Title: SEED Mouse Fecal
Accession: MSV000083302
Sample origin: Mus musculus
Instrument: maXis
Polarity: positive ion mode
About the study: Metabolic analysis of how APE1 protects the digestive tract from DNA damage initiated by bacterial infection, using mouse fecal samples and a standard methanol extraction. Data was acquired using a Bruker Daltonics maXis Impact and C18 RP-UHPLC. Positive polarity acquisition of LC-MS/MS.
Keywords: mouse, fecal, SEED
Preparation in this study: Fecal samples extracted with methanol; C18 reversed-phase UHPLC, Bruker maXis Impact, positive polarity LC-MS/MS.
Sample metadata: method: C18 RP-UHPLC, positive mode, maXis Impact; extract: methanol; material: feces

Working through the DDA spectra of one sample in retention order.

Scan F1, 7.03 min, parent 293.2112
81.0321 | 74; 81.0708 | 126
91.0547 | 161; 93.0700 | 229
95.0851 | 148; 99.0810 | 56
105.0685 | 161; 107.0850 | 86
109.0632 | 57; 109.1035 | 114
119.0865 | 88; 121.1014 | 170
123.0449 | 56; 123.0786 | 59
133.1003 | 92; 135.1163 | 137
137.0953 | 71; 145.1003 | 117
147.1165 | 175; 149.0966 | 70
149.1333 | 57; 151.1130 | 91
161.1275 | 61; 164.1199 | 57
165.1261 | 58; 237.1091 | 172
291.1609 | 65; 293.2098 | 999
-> Composition C18H29O3+; not identified further. Confidence 0.99.
Assigned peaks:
81.0708 C6H9+
91.0547 C7H7+
93.0700 C7H9+
95.0851 C7H11+
99.0810 C6H11O+
107.0850 C8H11+
119.0865 C9H11+
121.1014 C9H13+
123.0449 C7H7O2+
133.1003 C10H13+
135.1163 C10H15+
137.0953 C9H13O+
145.1003 C11H13+
147.1165 C11H15+
149.0966 C10H13O+
149.1333 C11H17+
164.1199 C11H16O+•
293.2098 C18H29O3+ precursor

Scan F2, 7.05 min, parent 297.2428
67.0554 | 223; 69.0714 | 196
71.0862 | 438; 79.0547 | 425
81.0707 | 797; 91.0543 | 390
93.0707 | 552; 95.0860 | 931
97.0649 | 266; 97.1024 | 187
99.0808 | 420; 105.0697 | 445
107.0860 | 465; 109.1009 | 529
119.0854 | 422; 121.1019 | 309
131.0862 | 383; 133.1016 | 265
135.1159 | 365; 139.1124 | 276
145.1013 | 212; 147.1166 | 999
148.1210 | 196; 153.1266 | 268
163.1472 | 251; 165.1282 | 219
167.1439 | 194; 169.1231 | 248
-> Composition C18H33O3+; not identified further. Confidence 1.00.
Assigned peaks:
71.0862 C5H11+
79.0547 C6H7+
81.0707 C6H9+
91.0543 C7H7+
93.0707 C7H9+
95.0860 C7H11+
97.0649 C6H9O+
99.0808 C6H11O+
105.0697 C8H9+
107.0860 C8H11+
109.1009 C8H13+
119.0854 C9H11+
121.1019 C9H13+
131.0862 C10H11+
133.1016 C10H13+
139.1124 C9H15O+
145.1013 C11H13+
147.1166 C11H15+
153.1266 C10H17O+
163.1472 C12H19+
165.1282 C11H17O+
167.1439 C11H19O+
169.1231 C10H17O2+

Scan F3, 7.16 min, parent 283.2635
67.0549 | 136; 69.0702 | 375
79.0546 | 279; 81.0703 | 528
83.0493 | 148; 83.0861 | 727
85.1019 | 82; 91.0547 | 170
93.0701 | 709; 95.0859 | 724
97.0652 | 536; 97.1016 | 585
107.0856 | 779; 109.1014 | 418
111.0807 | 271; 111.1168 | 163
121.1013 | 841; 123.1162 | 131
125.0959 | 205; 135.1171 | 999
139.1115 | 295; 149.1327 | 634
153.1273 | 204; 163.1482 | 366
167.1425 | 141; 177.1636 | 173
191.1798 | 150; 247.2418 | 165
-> Composition C18H35O2+; not identified further. Confidence 1.00.
Assigned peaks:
67.0549 C5H7+
69.0702 C5H9+
79.0546 C6H7+
81.0703 C6H9+
83.0493 C5H7O+
83.0861 C6H11+
85.1019 C6H13+
91.0547 C7H7+
93.0701 C7H9+
95.0859 C7H11+
97.0652 C6H9O+
97.1016 C7H13+
107.0856 C8H11+
109.1014 C8H13+
111.0807 C7H11O+
111.1168 C8H15+
121.1013 C9H13+
123.1162 C9H15+
125.0959 C8H13O+
135.1171 C10H15+
139.1115 C9H15O+
149.1327 C11H17+
153.1273 C10H17O+
167.1425 C11H19O+
247.2418 C18H31+ loss of 2 H2O

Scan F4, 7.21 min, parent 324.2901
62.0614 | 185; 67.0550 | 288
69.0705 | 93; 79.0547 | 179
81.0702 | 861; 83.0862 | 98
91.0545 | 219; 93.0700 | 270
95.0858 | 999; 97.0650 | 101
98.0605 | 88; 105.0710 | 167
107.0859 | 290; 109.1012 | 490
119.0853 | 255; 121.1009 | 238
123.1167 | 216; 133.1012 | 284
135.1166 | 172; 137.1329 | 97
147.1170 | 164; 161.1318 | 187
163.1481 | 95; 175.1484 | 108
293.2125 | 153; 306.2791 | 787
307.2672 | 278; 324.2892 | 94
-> Composition C20H38NO2+; not identified further. Confidence 1.00.
Assigned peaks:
67.0550 C5H7+
69.0705 C5H9+
79.0547 C6H7+
81.0702 C6H9+
83.0862 C6H11+
91.0545 C7H7+
93.0700 C7H9+
95.0858 C7H11+
97.0650 C6H9O+
98.0605 C5H8NO+
107.0859 C8H11+
109.1012 C8H13+
119.0853 C9H11+
121.1009 C9H13+
123.1167 C9H15+
133.1012 C10H13+
135.1166 C10H15+
137.1329 C10H17+
147.1170 C11H15+
161.1318 C12H17+
163.1481 C12H19+
175.1484 C13H19+
306.2791 C20H36NO+ loss of H2O
324.2892 C20H38NO2+ precursor

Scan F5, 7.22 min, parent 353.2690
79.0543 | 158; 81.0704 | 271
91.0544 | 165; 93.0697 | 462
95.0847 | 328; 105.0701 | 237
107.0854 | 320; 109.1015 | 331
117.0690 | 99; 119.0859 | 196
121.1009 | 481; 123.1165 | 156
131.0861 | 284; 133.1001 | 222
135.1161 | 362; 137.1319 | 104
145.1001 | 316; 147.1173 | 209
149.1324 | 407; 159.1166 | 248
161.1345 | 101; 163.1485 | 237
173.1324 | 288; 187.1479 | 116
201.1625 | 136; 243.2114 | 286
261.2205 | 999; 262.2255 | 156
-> Lipid MG 18:3 (C21H36O4, [M+H]+); chains and positions are not fixed. Confidence 0.91.
Assigned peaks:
79.0543 C6H7+
81.0704 C6H9+
91.0544 C7H7+
93.0697 C7H9+
95.0847 C7H11+
105.0701 C8H9+
107.0854 C8H11+
109.1015 C8H13+
117.0690 C9H9+
119.0859 C9H11+
121.1009 C9H13+
123.1165 C9H15+
131.0861 C10H11+
135.1161 C10H15+
137.1319 C10H17+
147.1173 C11H15+
149.1324 C11H17+
159.1166 C12H15+
163.1485 C12H19+
173.1324 C13H17+
187.1479 C14H19+
243.2114 C18H27+
261.2205 C18H29O+ loss of C3H8O3

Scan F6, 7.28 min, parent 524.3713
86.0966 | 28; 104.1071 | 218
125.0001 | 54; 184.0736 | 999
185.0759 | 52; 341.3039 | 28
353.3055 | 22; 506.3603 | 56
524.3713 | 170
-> Level 3: LPC 18:0 | C26H54NO7P | [M+H]+. Branching and the place of the chain on the backbone are not determined.
Assigned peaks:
104.1071 C5H14NO+
125.0001 C2H6O4P+
184.0736 C5H15NO4P+
506.3603 C26H53NO6P+ loss of H2O
524.3713 C26H55NO7P+ precursor

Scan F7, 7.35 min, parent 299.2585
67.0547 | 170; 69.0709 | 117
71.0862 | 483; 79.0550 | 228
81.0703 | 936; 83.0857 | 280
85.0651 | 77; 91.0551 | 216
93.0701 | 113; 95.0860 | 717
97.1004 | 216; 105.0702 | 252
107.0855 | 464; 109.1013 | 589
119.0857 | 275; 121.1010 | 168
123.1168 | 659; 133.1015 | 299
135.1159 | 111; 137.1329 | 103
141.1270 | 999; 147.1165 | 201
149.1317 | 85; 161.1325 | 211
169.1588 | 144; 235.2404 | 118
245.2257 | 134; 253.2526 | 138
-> Ion C18H35O3+, likely [M+H]+ of C18H34O3; structure open. Confidence 0.98.
Possible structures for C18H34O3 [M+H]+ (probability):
10-Oxooctadecanoic acid, CCCCCCCCC(=O)CCCCCCCCC(=O)O (0.51)
other (0.49)
Assigned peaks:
67.0547 C5H7+
69.0709 C5H9+
71.0862 C5H11+
79.0550 C6H7+
81.0703 C6H9+
83.0857 C6H11+
85.0651 C5H9O+
91.0551 C7H7+
93.0701 C7H9+
95.0860 C7H11+
97.1004 C7H13+
105.0702 C8H9+
107.0855 C8H11+
109.1013 C8H13+
119.0857 C9H11+
121.1010 C9H13+
123.1168 C9H15+
133.1015 C10H13+
137.1329 C10H17+
141.1270 C9H17O+
147.1165 C11H15+
149.1317 C11H17+
161.1325 C12H17+
169.1588 C11H21O+
245.2257 C18H29+ loss of 3 H2O
253.2526 C17H33O+ loss of CH2O2

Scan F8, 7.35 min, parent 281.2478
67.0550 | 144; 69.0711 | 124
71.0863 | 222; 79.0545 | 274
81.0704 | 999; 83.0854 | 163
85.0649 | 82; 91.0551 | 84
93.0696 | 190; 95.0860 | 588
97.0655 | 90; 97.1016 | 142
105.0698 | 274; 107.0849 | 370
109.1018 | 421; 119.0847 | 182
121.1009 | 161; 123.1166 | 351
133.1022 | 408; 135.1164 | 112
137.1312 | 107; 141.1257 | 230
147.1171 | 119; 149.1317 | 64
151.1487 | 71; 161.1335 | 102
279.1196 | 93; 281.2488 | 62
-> Composition C18H33O2+; not identified further. Confidence 1.00.
Assigned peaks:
67.0550 C5H7+
71.0863 C5H11+
79.0545 C6H7+
81.0704 C6H9+
83.0854 C6H11+
85.0649 C5H9O+
91.0551 C7H7+
93.0696 C7H9+
95.0860 C7H11+
97.0655 C6H9O+
97.1016 C7H13+
105.0698 C8H9+
107.0849 C8H11+
109.1018 C8H13+
119.0847 C9H11+
121.1009 C9H13+
123.1166 C9H15+
133.1022 C10H13+
135.1164 C10H15+
147.1171 C11H15+
149.1317 C11H17+
151.1487 C11H19+
281.2488 C18H33O2+ precursor

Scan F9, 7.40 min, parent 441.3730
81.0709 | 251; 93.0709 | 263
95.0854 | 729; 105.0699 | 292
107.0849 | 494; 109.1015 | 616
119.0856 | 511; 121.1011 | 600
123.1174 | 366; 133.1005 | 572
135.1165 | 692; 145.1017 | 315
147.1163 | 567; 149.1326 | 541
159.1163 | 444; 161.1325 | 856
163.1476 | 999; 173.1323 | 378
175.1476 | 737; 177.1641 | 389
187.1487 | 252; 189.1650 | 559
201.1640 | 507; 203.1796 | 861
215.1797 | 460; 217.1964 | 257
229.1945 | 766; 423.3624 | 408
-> Composition C30H49O2+; not identified further. Confidence 1.00.
Assigned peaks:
81.0709 C6H9+
93.0709 C7H9+
95.0854 C7H11+
105.0699 C8H9+
107.0849 C8H11+
109.1015 C8H13+
119.0856 C9H11+
121.1011 C9H13+
123.1174 C9H15+
133.1005 C10H13+
135.1165 C10H15+
145.1017 C11H13+
147.1163 C11H15+
149.1326 C11H17+
159.1163 C12H15+
161.1325 C12H17+
163.1476 C12H19+
173.1323 C13H17+
175.1476 C13H19+
177.1641 C13H21+
187.1487 C14H19+
201.1640 C15H21+
203.1796 C15H23+
215.1797 C16H23+
229.1945 C17H25+
423.3624 C30H47O+ loss of H2O

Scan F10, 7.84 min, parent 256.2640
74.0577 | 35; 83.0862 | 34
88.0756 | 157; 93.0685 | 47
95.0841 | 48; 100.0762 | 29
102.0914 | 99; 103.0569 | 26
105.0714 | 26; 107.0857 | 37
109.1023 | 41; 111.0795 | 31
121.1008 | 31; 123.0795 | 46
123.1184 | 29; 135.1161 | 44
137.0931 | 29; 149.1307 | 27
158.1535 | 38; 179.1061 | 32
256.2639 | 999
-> Ion C16H34NO+, likely [M+H]+ of C16H33NO; structure open. Confidence 0.90.
Assigned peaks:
83.0862 C6H11+
88.0756 C4H10NO+
100.0762 C5H10NO+
102.0914 C5H12NO+
107.0857 C8H11+
111.0795 C7H11O+
121.1008 C9H13+
135.1161 C10H15+
158.1535 C9H20NO+ loss of C7H14
256.2639 C16H34NO+ precursor

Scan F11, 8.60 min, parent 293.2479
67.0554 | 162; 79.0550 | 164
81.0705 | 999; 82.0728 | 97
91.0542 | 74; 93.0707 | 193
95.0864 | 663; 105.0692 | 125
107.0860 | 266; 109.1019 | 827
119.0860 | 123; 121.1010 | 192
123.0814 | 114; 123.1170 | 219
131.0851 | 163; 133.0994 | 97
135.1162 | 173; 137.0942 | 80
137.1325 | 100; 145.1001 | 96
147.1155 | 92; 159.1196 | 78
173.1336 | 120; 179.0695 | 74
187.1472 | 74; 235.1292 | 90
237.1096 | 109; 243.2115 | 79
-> Ion C19H33O2+, likely [M+H]+ of C19H32O2; structure open. Confidence 0.91.
Assigned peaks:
79.0550 C6H7+
81.0705 C6H9+
91.0542 C7H7+
93.0707 C7H9+
95.0864 C7H11+
105.0692 C8H9+
107.0860 C8H11+
109.1019 C8H13+
119.0860 C9H11+
121.1010 C9H13+
123.0814 C8H11O+
123.1170 C9H15+
131.0851 C10H11+
135.1162 C10H15+
137.1325 C10H17+
243.2115 C18H27+ loss of CH6O2

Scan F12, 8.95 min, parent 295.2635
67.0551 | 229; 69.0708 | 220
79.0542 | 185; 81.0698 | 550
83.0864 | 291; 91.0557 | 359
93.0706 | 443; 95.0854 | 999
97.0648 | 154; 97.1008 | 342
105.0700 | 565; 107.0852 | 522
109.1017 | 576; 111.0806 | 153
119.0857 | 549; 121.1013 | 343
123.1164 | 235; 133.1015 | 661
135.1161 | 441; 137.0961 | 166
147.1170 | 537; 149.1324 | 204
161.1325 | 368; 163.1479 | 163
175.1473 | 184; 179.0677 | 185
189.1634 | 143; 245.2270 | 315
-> Composition C19H35O2+; not identified further. Class: Fatty Acyls. Confidence 1.00.
Assigned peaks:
67.0551 C5H7+
69.0708 C5H9+
79.0542 C6H7+
81.0698 C6H9+
83.0864 C6H11+
93.0706 C7H9+
95.0854 C7H11+
97.0648 C6H9O+
97.1008 C7H13+
105.0700 C8H9+
107.0852 C8H11+
109.1017 C8H13+
111.0806 C7H11O+
119.0857 C9H11+
121.1013 C9H13+
123.1164 C9H15+
133.1015 C10H13+
135.1161 C10H15+
137.0961 C9H13O+
147.1170 C11H15+
149.1324 C11H17+
161.1325 C12H17+
163.1479 C12H19+
245.2270 C18H29+ loss of CH6O2

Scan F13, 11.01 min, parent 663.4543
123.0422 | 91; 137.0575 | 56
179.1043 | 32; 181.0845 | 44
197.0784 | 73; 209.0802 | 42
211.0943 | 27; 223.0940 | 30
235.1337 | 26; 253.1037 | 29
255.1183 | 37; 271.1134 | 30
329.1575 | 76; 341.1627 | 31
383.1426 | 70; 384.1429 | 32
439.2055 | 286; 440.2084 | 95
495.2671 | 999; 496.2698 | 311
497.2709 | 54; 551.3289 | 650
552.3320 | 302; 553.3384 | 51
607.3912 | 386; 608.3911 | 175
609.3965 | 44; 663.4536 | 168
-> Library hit: Tris(2,4-di-tert-butylphenyl)phosphate; C42H63O4P; [M+H]+; CC(C)(C)c1ccc(OP(=O)(Oc2ccc(C(C)(C)C)cc2C(C)(C)C)Oc2ccc(C(C)(C)C)cc2C(C)(C)C)c(C(C)(C)C)c1.
Assigned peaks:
495.2671 C30H40O4P+
551.3289 C34H48O4P+
607.3912 C38H56O4P+ loss of C4H8
663.4536 C42H64O4P+ precursor

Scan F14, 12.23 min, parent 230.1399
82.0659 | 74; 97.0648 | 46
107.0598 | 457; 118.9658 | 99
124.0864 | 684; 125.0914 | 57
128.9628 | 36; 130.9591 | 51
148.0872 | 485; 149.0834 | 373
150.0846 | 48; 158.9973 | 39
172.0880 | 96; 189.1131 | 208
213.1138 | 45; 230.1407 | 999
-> Composition C12H16N5+; not identified further. Class: Diazines. Confidence 1.00.
Assigned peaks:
82.0659 C5H8N+
107.0598 C6H7N2+
124.0864 C6H10N3+
148.0872 C8H10N3+ loss of C4H6N2
189.1131 C10H13N4+ loss of C2H3N
213.1138 C12H13N4+ loss of NH3
230.1407 C12H16N5+ precursor
